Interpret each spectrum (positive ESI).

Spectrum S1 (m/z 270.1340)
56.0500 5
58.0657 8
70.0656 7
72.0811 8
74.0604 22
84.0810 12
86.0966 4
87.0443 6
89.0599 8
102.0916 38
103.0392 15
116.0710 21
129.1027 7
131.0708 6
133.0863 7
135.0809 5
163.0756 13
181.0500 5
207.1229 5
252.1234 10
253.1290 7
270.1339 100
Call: Likely formula C13H19NO5 ([M+H]+, ion C13H20NO5+). It comes off at 1.1 min.

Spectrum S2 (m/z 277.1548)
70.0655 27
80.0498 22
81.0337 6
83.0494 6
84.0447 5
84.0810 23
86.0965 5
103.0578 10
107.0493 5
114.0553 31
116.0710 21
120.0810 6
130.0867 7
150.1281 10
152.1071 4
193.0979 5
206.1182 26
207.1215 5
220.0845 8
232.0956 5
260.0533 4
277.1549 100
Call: Ion formula probably C15H21N2O3+. Another ion of the same compound would help confirm this. It comes off at 1.1 min.

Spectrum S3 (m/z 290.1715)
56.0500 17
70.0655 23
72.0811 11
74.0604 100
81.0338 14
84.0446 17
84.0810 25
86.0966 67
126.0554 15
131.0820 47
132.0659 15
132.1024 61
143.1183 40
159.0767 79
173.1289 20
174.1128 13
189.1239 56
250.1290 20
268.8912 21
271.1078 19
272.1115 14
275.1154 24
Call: Fragment formulas: 189.1239 C8H17N2O3+, 159.0767 C6H11N2O3+, 132.1024 C6H14NO2+, 131.0820 C5H11N2O2+, 86.0966 C5H12N+, 74.0604 C3H8NO+. Likely formula C12H23N3O5 ([M+H]+, ion C12H24N3O5+). Likely class: Carboxylic acids and derivatives. It comes off at 1.1 min.
Chance of each structure for C12H23N3O5 [M+H]+: 29% Thr-Gly-Leu, CC(C)CC(NC(=O)CNC(=O)C(N)C(C)O)C(=O)O; 13% Thr-Gly-Ile, CCC(C)C(NC(=O)CNC(=O)C(N)C(C)O)C(=O)O; 58% other

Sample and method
Source: Homo sapiens
MS platform: Q Exactive
Study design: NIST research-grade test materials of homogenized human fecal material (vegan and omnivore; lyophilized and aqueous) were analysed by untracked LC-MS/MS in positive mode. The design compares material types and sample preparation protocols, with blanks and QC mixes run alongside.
Sample: material form: lyophilized; treatment: omnivore diet; material: feces; extract: methanol-water (1:1); method: Q Exactive, C18 reverse phase, positive mode
Data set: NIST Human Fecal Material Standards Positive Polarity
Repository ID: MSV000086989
